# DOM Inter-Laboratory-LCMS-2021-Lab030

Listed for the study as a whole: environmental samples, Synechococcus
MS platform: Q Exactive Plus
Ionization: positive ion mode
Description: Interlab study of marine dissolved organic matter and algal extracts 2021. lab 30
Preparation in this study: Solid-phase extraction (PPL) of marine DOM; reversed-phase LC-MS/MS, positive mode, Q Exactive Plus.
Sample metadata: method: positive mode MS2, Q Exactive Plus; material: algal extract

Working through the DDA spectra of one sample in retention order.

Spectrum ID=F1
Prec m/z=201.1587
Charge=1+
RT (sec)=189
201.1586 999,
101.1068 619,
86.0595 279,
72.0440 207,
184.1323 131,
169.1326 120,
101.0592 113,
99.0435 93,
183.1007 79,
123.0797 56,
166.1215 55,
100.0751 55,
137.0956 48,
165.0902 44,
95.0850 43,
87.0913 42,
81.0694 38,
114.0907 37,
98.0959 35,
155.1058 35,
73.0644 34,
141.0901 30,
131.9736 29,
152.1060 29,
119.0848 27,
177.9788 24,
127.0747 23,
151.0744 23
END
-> The ion is C10H21N2O2+.
Peak formulas, by exact mass: m/z 201.1586 precursor; m/z 184.1323 C10H18NO2+ (NH3 lost); m/z 169.1326 C9H17N2O+ (CH4O lost); m/z 166.1215 C10H16NO+ (H2O + NH3 lost); m/z 155.1058 C9H15O2+ (CH6N2 lost); m/z 152.1060 C9H14NO+ (CH7NO lost); m/z 141.0901 C8H13O2+ (C2H8N2 lost); m/z 137.0956 C9H13O+ (CH8N2O lost); m/z 123.0797 C8H11O+ (C2H10N2O lost); m/z 119.0848 C9H11+ (CH10N2O2 lost); m/z 114.0907 C6H12NO+ (C4H9NO lost); m/z 101.1068 C5H13N2+; m/z 101.0592 C5H9O2+; m/z 100.0751 C5H10NO+; m/z 99.0435 C5H7O2+; m/z 98.0959 C6H12N+; m/z 95.0850 C7H11+; m/z 87.0913 C4H11N2+; m/z 86.0595 C4H8NO+; m/z 81.0694 C6H9+; m/z 73.0644 C4H9O+; m/z 72.0440 C3H6NO+

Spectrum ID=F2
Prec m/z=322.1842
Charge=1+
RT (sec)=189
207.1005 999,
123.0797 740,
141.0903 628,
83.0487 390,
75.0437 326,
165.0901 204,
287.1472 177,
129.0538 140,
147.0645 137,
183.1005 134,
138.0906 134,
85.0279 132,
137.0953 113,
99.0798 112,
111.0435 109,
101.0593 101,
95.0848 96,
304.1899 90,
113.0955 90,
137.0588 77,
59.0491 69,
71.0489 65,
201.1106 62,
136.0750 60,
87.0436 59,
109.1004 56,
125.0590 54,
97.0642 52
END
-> C14H28NO7+; most likely C14H24O7 as [M+NH4]+. No structure assigned.
Peak formulas, by exact mass: m/z 287.1472 C14H23O6+ (H2O + NH3 lost); m/z 207.1005 C12H15O3+; m/z 201.1106 C10H17O4+; m/z 165.0901 C10H13O2+; m/z 147.0645 C6H11O4+; m/z 141.0903 C8H13O2+; m/z 137.0953 C9H13O+; m/z 137.0588 C8H9O2+; m/z 129.0538 C6H9O3+; m/z 125.0590 C7H9O2+; m/z 123.0797 C8H11O+; m/z 113.0955 C7H13O+; m/z 111.0435 C6H7O2+; m/z 109.1004 C8H13+; m/z 101.0593 C5H9O2+; m/z 99.0798 C6H11O+; m/z 97.0642 C6H9O+; m/z 95.0848 C7H11+; m/z 87.0436 C4H7O2+; m/z 85.0279 C4H5O2+; m/z 83.0487 C5H7O+; m/z 75.0437 C3H7O2+; m/z 71.0489 C4H7O+; m/z 59.0491 C3H7O+

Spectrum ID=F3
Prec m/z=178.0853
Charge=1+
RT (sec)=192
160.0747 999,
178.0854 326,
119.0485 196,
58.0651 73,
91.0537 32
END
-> The ion is C10H12NO2+.
Chance of each structure for C10H11NO2 [M+H]+: 2-oxo-N-(p-tolyl)propanamide, CC(=O)C(=O)Nc1ccc(C)cc1 6%; 5-Hydroxytryptophol, OCCc1c[nH]c2ccc(O)cc12 5%; not listed 89%
Peak formulas, by exact mass: m/z 178.0854 precursor; m/z 160.0747 C10H10NO+ (H2O lost); m/z 119.0485 C8H7O+ (C2H5NO lost); m/z 58.0651 C3H8N+

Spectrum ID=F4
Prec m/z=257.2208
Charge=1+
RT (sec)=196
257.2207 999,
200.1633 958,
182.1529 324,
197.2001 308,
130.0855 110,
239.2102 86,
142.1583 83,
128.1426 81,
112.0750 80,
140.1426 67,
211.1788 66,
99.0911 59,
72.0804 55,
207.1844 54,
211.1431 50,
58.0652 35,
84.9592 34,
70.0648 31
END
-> Best ion formula, uncertain: C14H29N2O2+.
Peak formulas, by exact mass: m/z 257.2207 precursor; m/z 239.2102 C14H27N2O+ (H2O lost); m/z 211.1788 C12H23N2O+ (C2H6O lost); m/z 207.1844 C13H23N2+ (CH6O2 lost); m/z 200.1633 C11H22NO2+ (C3H7N lost); m/z 197.2001 C12H25N2+ (C2H4O2 lost); m/z 182.1529 C11H20NO+ (C3H9NO lost); m/z 142.1583 C9H20N+; m/z 140.1426 C9H18N+; m/z 130.0855 C6H12NO2+; m/z 128.1426 C8H18N+; m/z 112.0750 C6H10NO+; m/z 99.0911 C5H11N2+; m/z 72.0804 C4H10N+

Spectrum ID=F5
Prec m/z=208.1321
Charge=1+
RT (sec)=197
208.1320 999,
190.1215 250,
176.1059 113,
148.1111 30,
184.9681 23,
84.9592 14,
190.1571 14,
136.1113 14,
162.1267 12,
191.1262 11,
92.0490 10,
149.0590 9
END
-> The ion is C12H18NO2+.
Peak formulas, by exact mass: m/z 208.1320 precursor; m/z 190.1215 C12H16NO+ (H2O lost); m/z 176.1059 C11H14NO+ (CH4O lost); m/z 162.1267 C11H16N+ (CH2O2 lost); m/z 148.1111 C10H14N+ (C2H4O2 lost); m/z 136.1113 C9H14N+ (C3H4O2 lost)

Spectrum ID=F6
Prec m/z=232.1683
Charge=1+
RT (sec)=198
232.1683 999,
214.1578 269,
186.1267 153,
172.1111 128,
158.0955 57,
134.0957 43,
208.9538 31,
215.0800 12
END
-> C15H22NO+; most likely C15H21NO as [M+H]+. No structure assigned.
Peak formulas, by exact mass: m/z 232.1683 precursor; m/z 214.1578 C15H20N+ (H2O lost); m/z 186.1267 C13H16N+ (C2H6O lost); m/z 172.1111 C12H14N+ (C3H8O lost); m/z 158.0955 C11H12N+ (C4H10O lost); m/z 134.0957 C9H12N+ (C6H10O lost)

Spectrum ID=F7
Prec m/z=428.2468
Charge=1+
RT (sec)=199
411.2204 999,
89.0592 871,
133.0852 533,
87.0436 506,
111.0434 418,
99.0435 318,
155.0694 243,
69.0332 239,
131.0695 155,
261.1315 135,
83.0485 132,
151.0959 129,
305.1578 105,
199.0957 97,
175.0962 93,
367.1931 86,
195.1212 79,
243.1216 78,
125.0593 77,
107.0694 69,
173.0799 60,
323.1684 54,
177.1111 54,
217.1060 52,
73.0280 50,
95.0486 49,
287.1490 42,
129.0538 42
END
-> C18H38NO10+; most likely C18H34O10 as [M+NH4]+. No structure assigned.
Peak formulas, by exact mass: m/z 411.2204 C18H35O10+ (NH3 lost); m/z 367.1931 C16H31O9+ (C2H7NO lost); m/z 323.1684 C14H27O8+; m/z 217.1060 C10H17O5+; m/z 199.0957 C10H15O4+; m/z 195.1212 C8H19O5+; m/z 177.1111 C8H17O4+; m/z 175.0962 C8H15O4+; m/z 173.0799 C8H13O4+; m/z 155.0694 C8H11O3+; m/z 151.0959 C6H15O4+; m/z 133.0852 C6H13O3+; m/z 131.0695 C6H11O3+; m/z 129.0538 C6H9O3+; m/z 125.0593 C7H9O2+; m/z 111.0434 C6H7O2+; m/z 107.0694 C4H11O3+; m/z 99.0435 C5H7O2+; m/z 95.0486 C6H7O+; m/z 89.0592 C4H9O2+; m/z 87.0436 C4H7O2+; m/z 83.0485 C5H7O+; m/z 73.0280 C3H5O2+; m/z 69.0332 C4H5O+

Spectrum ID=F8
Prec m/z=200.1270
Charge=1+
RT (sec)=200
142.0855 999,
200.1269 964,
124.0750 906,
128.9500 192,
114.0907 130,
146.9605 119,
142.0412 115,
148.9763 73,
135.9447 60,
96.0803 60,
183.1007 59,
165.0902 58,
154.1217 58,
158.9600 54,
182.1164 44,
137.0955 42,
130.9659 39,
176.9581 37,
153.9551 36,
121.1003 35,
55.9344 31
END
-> The ion is C10H18NO3+.
Peak formulas, by exact mass: m/z 200.1269 precursor; m/z 183.1007 C10H15O3+ (NH3 lost); m/z 182.1164 C10H16NO2+ (H2O lost); m/z 165.0902 C10H13O2+ (H2O + NH3 lost); m/z 154.1217 C9H16NO+ (CH2O2 lost); m/z 142.0855 C7H12NO2+ (C3H6O lost); m/z 137.0955 C9H13O+ (CH5NO2 lost); m/z 124.0750 C7H10NO+ (C3H8O2 lost); m/z 114.0907 C6H12NO+ (C4H6O2 lost); m/z 96.0803 C6H10N+

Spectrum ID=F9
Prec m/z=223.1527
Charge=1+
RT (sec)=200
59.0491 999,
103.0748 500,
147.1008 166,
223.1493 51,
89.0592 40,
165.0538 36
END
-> The ion is C10H23O5+.
Peak formulas, by exact mass: m/z 147.1008 C7H15O3+ (C3H8O2 lost); m/z 103.0748 C5H11O2+; m/z 89.0592 C4H9O2+; m/z 59.0491 C3H7O+

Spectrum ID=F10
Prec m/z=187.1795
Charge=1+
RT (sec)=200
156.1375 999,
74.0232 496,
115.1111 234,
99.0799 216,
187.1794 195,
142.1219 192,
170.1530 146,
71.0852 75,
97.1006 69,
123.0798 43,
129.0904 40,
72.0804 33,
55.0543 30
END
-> C10H23N2O+; most likely C10H22N2O as [M+H]+. No structure assigned.
Peak formulas, by exact mass: m/z 187.1794 precursor; m/z 170.1530 C10H20NO+ (NH3 lost); m/z 156.1375 C9H18NO+ (CH5N lost); m/z 142.1219 C8H16NO+ (C2H7N lost); m/z 115.1111 C7H15O+ (C3H8N2 lost); m/z 99.0799 C6H11O+ (C4H12N2 lost); m/z 97.1006 C7H13+ (C3H10N2O lost); m/z 71.0852 C5H11+

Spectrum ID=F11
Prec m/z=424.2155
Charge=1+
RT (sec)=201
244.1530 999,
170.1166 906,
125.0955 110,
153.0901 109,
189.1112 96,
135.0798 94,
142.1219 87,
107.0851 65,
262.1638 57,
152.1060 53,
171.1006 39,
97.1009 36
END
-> The ion is C18H34NO10+. Class: Fatty Acyls.
Peak formulas, by exact mass: m/z 262.1638 C12H24NO5+; m/z 244.1530 C12H22NO4+; m/z 189.1112 C9H17O4+; m/z 170.1166 C9H16NO2+; m/z 153.0901 C9H13O2+; m/z 152.1060 C9H14NO+; m/z 142.1219 C8H16NO+; m/z 135.0798 C9H11O+; m/z 125.0955 C8H13O+; m/z 107.0851 C8H11+

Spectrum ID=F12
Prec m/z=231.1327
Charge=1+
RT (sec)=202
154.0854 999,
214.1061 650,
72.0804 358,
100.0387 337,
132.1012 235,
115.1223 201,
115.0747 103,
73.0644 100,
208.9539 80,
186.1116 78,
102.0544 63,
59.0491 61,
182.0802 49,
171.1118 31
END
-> C10H19N2O4+; most likely C10H18N2O4 as [M+H]+. No structure assigned.
Peak formulas, by exact mass: m/z 214.1061 C10H16NO4+ (NH3 lost); m/z 186.1116 C9H16NO3+ (CH3NO lost); m/z 182.0802 C9H12NO3+ (CH7NO lost); m/z 154.0854 C8H12NO2+ (C2H7NO2 lost); m/z 132.1012 C6H14NO2+ (C4H5NO2 lost); m/z 115.1223 C6H15N2+; m/z 115.0747 C6H11O2+; m/z 102.0544 C4H8NO2+; m/z 100.0387 C4H6NO2+; m/z 73.0644 C4H9O+; m/z 72.0804 C4H10N+; m/z 59.0491 C3H7O+

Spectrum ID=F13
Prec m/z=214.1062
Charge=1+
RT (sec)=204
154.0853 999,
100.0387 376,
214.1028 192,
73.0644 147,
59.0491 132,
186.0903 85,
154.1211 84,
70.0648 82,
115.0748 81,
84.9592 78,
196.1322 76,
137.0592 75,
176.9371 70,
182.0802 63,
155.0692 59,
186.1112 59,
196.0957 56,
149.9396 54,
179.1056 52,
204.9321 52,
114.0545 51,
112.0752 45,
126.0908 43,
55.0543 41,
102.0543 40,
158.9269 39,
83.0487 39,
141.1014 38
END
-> The ion is C10H16NO4+.
Peak formulas, by exact mass: m/z 196.0957 C10H14NO3+ (H2O lost); m/z 186.1112 C9H16NO3+ (CO lost); m/z 182.0802 C9H12NO3+ (CH4O lost); m/z 155.0692 C8H11O3+ (C2H5NO lost); m/z 154.0853 C8H12NO2+ (C2H4O2 lost); m/z 137.0592 C8H9O2+ (C2H7NO2 lost); m/z 126.0908 C7H12NO+ (C3H4O3 lost); m/z 115.0748 C6H11O2+ (C4H5NO2 lost); m/z 114.0545 C5H8NO2+; m/z 112.0752 C6H10NO+; m/z 102.0543 C4H8NO2+; m/z 100.0387 C4H6NO2+; m/z 73.0644 C4H9O+; m/z 70.0648 C4H8N+; m/z 59.0491 C3H7O+; m/z 55.0543 C4H7+

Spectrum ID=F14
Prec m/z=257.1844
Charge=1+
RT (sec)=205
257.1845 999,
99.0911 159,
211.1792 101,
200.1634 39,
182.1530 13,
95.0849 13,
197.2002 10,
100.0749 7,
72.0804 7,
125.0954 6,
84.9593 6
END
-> The ion is C13H25N2O3+. Class: Carboxylic acids and derivatives.
Peak formulas, by exact mass: m/z 257.1845 precursor; m/z 211.1792 C12H23N2O+ (CH2O2 lost); m/z 200.1634 C11H22NO2+ (C2H3NO lost); m/z 182.1530 C11H20NO+ (C2H5NO2 lost); m/z 100.0749 C5H10NO+; m/z 99.0911 C5H11N2+; m/z 95.0849 C7H11+; m/z 72.0804 C4H10N+

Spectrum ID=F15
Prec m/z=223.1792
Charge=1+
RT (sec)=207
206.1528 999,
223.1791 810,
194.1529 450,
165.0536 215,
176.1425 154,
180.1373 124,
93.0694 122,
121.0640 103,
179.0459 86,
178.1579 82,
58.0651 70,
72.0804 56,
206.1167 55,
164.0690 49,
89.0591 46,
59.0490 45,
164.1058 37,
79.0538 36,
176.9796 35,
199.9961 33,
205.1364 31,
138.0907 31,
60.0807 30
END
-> C13H23N2O+; most likely C13H22N2O as [M+H]+. No structure assigned.
Peak formulas, by exact mass: m/z 223.1791 precursor; m/z 206.1528 C13H20NO+ (NH3 lost); m/z 194.1529 C12H20NO+ (CH3N lost); m/z 180.1373 C11H18NO+ (C2H5N lost); m/z 178.1579 C12H20N+ (CH3NO lost); m/z 176.1425 C12H18N+ (CH5NO lost); m/z 121.0640 C8H9O+; m/z 93.0694 C7H9+; m/z 72.0804 C4H10N+; m/z 59.0490 C3H7O+; m/z 58.0651 C3H8N+

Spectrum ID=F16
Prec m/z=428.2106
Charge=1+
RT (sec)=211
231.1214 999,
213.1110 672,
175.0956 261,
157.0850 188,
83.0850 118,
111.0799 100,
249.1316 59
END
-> C17H34NO11+; most likely C17H30O11 as [M+NH4]+. No structure assigned.
Peak formulas, by exact mass: m/z 249.1316 C11H21O6+; m/z 231.1214 C11H19O5+; m/z 213.1110 C11H17O4+; m/z 175.0956 C8H15O4+; m/z 157.0850 C8H13O3+; m/z 111.0799 C7H11O+; m/z 83.0850 C6H11+

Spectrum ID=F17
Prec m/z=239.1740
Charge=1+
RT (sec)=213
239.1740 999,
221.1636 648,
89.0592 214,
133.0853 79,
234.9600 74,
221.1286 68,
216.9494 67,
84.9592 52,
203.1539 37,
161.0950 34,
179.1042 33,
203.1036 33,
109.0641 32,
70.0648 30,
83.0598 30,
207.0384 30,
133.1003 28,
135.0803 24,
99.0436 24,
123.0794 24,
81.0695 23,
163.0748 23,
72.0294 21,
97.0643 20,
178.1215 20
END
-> The ion is C13H23N2O2+.
Peak formulas, by exact mass: m/z 239.1740 precursor; m/z 221.1636 C13H21N2O+ (H2O lost); m/z 203.1539 C13H19N2+ (2 H2O lost); m/z 161.0950 C11H13O+ (C2H10N2O lost); m/z 133.1003 C10H13+; m/z 109.0641 C7H9O+; m/z 83.0598 C4H7N2+; m/z 70.0648 C4H8N+

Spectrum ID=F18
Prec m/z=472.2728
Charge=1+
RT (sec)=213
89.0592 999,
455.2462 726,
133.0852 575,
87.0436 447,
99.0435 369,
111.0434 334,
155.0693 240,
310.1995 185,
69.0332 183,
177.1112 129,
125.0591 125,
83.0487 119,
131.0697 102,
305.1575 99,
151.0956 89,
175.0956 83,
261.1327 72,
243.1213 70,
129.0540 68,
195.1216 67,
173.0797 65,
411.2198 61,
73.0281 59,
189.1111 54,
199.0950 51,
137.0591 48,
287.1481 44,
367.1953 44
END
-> C20H42NO11+; most likely C20H38O11 as [M+NH4]+. No structure assigned.
Chance of each structure for C20H38O11 [M+NH4]+: OCCOCCOCCOCCOC1COC2C(OCCOCCOCCO)COC12 (in silico) 12%; OCCOCCOCCOCCOC=COC=COCCOCCOCCOCCO (in silico) 3%; not listed 85%
Peak formulas, by exact mass: m/z 455.2462 C20H39O11+ (NH3 lost); m/z 411.2198 C18H35O10+ (C2H7NO lost); m/z 310.1995 C17H28NO4+; m/z 243.1213 C12H19O5+; m/z 199.0950 C10H15O4+; m/z 195.1216 C8H19O5+; m/z 189.1111 C9H17O4+; m/z 177.1112 C8H17O4+; m/z 175.0956 C8H15O4+; m/z 173.0797 C8H13O4+; m/z 155.0693 C8H11O3+; m/z 151.0956 C6H15O4+; m/z 137.0591 C8H9O2+; m/z 133.0852 C6H13O3+; m/z 131.0697 C6H11O3+; m/z 129.0540 C6H9O3+; m/z 125.0591 C7H9O2+; m/z 111.0434 C6H7O2+; m/z 99.0435 C5H7O2+; m/z 89.0592 C4H9O2+; m/z 87.0436 C4H7O2+; m/z 83.0487 C5H7O+; m/z 73.0281 C3H5O2+; m/z 69.0332 C4H5O+

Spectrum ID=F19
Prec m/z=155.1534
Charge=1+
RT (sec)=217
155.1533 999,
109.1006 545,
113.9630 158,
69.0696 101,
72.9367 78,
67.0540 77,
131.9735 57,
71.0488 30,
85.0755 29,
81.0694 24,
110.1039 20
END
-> The ion is C9H19N2+.
Peak formulas, by exact mass: m/z 155.1533 precursor; m/z 109.1006 C8H13+ (CH6N2 lost); m/z 85.0755 C4H9N2+ (C5H10 lost); m/z 81.0694 C6H9+ (C3H10N2 lost); m/z 69.0696 C5H9+ (C4H10N2 lost); m/z 67.0540 C5H7+ (C4H12N2 lost)

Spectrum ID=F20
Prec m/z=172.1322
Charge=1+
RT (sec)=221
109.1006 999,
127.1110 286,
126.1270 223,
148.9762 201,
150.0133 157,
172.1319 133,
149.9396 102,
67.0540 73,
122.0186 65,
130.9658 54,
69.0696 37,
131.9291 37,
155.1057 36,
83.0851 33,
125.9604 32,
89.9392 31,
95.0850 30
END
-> The ion is C9H18NO2+.
Peak formulas, by exact mass: m/z 172.1319 precursor; m/z 127.1110 C8H15O+ (CH3NO lost); m/z 126.1270 C8H16N+ (CH2O2 lost); m/z 109.1006 C8H13+ (CH5NO2 lost); m/z 67.0540 C5H7+

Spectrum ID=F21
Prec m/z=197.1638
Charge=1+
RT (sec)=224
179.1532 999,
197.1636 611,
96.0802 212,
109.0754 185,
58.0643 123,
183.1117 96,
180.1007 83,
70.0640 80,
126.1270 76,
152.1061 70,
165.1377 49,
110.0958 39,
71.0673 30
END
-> The ion is C11H21N2O+.
Peak formulas, by exact mass: m/z 197.1636 precursor; m/z 179.1532 C11H19N2+ (H2O lost); m/z 165.1377 C10H17N2+ (CH4O lost); m/z 152.1061 C9H14NO+ (C2H7N lost); m/z 126.1270 C8H16N+ (C3H5NO lost); m/z 109.0754 C6H9N2+ (C5H12O lost); m/z 96.0802 C6H10N+; m/z 70.0640 C4H8N+; m/z 58.0643 C3H8N+

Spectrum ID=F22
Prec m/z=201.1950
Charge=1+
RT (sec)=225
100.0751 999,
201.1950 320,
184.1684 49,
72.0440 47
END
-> C11H25N2O+; most likely C11H24N2O as [M+H]+. No structure assigned.
Chance of each structure for C11H24N2O [M+H]+: CCCCCCNCCCNC(C)=O (in silico) 12%; CCC(C)C(C)NCCCNC(C)=O (in silico) 5%; not listed 83%
Peak formulas, by exact mass: m/z 201.1950 precursor; m/z 184.1684 C11H22NO+ (NH3 lost); m/z 100.0751 C5H10NO+; m/z 72.0440 C3H6NO+
